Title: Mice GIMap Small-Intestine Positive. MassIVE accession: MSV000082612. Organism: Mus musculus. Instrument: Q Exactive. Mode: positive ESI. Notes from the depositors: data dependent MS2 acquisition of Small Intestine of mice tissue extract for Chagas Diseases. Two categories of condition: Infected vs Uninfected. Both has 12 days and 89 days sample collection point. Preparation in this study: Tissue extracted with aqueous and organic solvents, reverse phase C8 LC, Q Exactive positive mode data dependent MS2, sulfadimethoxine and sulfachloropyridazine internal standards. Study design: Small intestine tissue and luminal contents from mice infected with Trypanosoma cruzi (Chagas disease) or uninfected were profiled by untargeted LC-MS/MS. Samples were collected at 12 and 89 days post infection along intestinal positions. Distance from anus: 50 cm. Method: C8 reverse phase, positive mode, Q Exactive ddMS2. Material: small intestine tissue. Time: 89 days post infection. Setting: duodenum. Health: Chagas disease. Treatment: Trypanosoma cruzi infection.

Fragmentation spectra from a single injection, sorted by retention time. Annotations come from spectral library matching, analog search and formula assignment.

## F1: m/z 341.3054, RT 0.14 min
55.055   183 (C4H7+); 57.034   187 (C3H5O+); 57.070   795 (C4H9+); 67.054   216 (C5H7+); 69.070   234 (C5H9+); 71.086   506 (C5H11+); 72.081   37; 81.070   352 (C6H9+); 83.086   194 (C6H11+); 85.101   292 (C6H13+); 86.096   32; 89.060   29; 95.085   424 (C7H11+); 97.101   173 (C7H13+); 107.085   32 (C8H11+); 109.101   216 (C8H13+); 111.117   44 (C8H15+); 119.086   28; 123.117   108 (C9H15+); 159.117   33 (C12H15+); 285.277   36; 341.305   1000 (C21H41O3+ (precursor))
Call: Ion formula C21H41O3+; adduct and structure open. Likely class: Glycerolipids.

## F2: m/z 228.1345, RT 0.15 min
55.055   220 (C4H7+); 57.070   223 (C4H9+); 69.070   302 (C5H9+); 70.065   399 (C4H8N+); 72.081   733 (C4H10N+); 84.044   427 (C4H6NO+); 84.081   341 (C5H10N+); 85.040   298 (C3H5N2O+); 86.096   538 (C5H12N+); 88.076   126 (C4H10NO+); 98.060   133 (C5H8NO+); 99.055   167 (C4H7N2O+); 112.051   346 (C4H6N3O+); 113.034   149 (C4H5N2O2+); 113.107   326 (C6H13N2+); 115.050   194 (C4H7N2O2+); 115.086   122 (C5H11N2O+); 141.102   415 (C7H13N2O+ loss of C3H5NO2); 155.118   197 (C8H15N2O+ loss of C2H3NO2); 169.098   302 (C8H13N2O2+ loss of C2H5NO); 183.113   1000 (C9H15N2O2+ loss of CH3NO); 211.108   957 (C10H15N2O3+ loss of NH3)
Call: Best ion formula, uncertain: C10H18N3O3+. Likely class: Carboxylic acids and derivatives.
Chance of each structure for C10H17N3O3 [M+H]+: 8% CC(C)C1NC(=O)C(CCC(N)=O)NC1=O (in silico) | 7% Cordycedipeptide A, CCC(C)C1NC(=O)C(CC(N)=O)NC1=O | 5% CC(C)CC1NC(=O)C(CC(N)=O)NC1=O | 80% something else

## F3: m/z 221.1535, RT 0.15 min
55.055   293 (C4H7+); 57.070   261 (C4H9+); 67.054   866 (C5H7+); 69.070   251 (C5H9+); 79.054   208 (C6H7+); 81.070   851 (C6H9+); 83.085   224 (C6H11+); 91.054   291 (C7H7+); 93.070   275 (C7H9+); 95.086   1000 (C7H11+); 105.070   314 (C8H9+); 107.049   745 (C7H7O+); 109.101   543 (C8H13+); 111.081   195 (C7H11O+); 119.086   292 (C9H11+); 121.065   230 (C8H9O+); 123.117   168 (C9H15+ loss of C5H6O2); 136.076   204; 175.149   151 (C13H19+ loss of CH2O2); 193.159   172 (C13H21O+ loss of CO); 196.006   196; 221.154   259 (C14H21O2+ (precursor))
Call: Ion formula C14H21O2+; adduct and structure open.

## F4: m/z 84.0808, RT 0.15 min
55.055   41 (C4H7+ loss of CH3N); 56.050   904 (C3H6N+ loss of C2H4); 57.070   141 (C4H9+ loss of HCN); 67.054   31; 84.081   1000 (C5H10N+ (precursor))
Call: Ion formula C5H10N+; adduct and structure open.

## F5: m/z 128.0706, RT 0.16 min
55.055   281 (C4H7+ loss of C2H3NO2); 57.045   197; 70.065   52 (C4H8N+ loss of C2H2O2); 82.065   1000 (C5H8N+ loss of CH2O2); 86.060   84 (C4H8NO+ loss of C2H2O); 100.076   153 (C5H10NO+ loss of CO); 128.071   315 (C6H10NO2+ (precursor))
Call: Ion formula C6H10NO2+; adduct and structure open.

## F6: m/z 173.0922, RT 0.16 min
55.055   172 (C4H7+); 56.050   361 (C3H6N+); 57.070   176 (C4H9+); 58.065   189 (C3H8N+); 61.011   186; 67.054   198 (C5H7+); 69.070   224 (C5H9+); 70.065   397 (C4H8N+); 72.081   274 (C4H10N+); 81.070   189 (C6H9+ loss of CH4N2O3); 84.044   419 (C4H6NO+ loss of C3H7NO2); 84.081   1000 (C5H10N+ loss of C2H3NO3); 86.096   510 (C5H12N+ loss of C2HNO3); 95.085   412; 99.055   336 (C4H7N2O+ loss of C3H6O2); 114.091   184 (C6H12NO+ loss of CHNO2); 127.086   747 (C6H11N2O+ loss of CH2O2); 128.107   210; 131.086   207; 146.060   228; 155.081   350 (C7H11N2O2+ loss of H2O); 173.094   280 (C7H13N2O3+ (precursor))
Call: Ion formula C7H13N2O3+; adduct and structure open.

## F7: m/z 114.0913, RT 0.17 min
53.003   20 (C3HO+ loss of C3H11N); 55.018   21 (C3H3O+ loss of C3H9N); 55.054   26 (C4H7+ loss of C2H5NO); 58.029   20 (C2H4NO+ loss of C4H8); 68.050   432 (C4H6N+ loss of C2H6O); 69.034   57 (C4H5O+ loss of C2H7N); 69.070   178 (C5H9+ loss of CH3NO); 70.029   33 (C3H4NO+ loss of C3H8); 70.037   78; 70.065   28 (C4H8N+ loss of C2H4O); 71.032   62; 72.044   98 (C3H6NO+ loss of C3H6); 72.081   22 (C4H10N+ loss of C2H2O); 79.054   158 (C6H7+ loss of H2O + NH3); 86.060   152 (C4H8NO+ loss of C2H4); 86.071   180; 86.096   25 (C5H12N+ loss of CO); 96.081   106 (C6H10N+ loss of H2O); 97.011   53; 97.065   33 (C6H9O+ loss of NH3); 104.082   21; 114.091   1000 (C6H12NO+ (precursor))
Call: Ion formula C6H12NO+; adduct and structure open.
Chance of each structure for C6H11NO [M+H]+: 32% Caprolactam, OC1=NCCCCC1 | 5% 2-imino-4-methylpentanal, CC(C)CC(=N)C=O | 5% 2-iminohexanal, CCCCC(=N)C=O | 58% something else

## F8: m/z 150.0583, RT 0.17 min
56.050   1000 (C3H6N+ loss of C2H6O2S); 61.011   542 (C2H5S+ loss of C3H7NO2); 74.024   62 (C2H4NO2+ loss of C3H8S); 74.060   64 (C3H8NO+ loss of C2H4OS); 84.044   32 (C4H6NO+ loss of CH6OS); 87.026   121 (C4H7S+ loss of CH5NO2); 102.055   230 (C4H8NO2+ loss of CH4S); 104.053   688 (C4H10NS+ loss of CH2O2); 105.070   153; 122.032   36; 122.060   45; 133.032   510 (C5H9O2S+ loss of NH3); 150.057   114 (C5H12NO2S+ (precursor))
Call: Level 2: Methionine | C5H11NO2S | [M+H]+ | C(CSC)C(N)C(=O)O
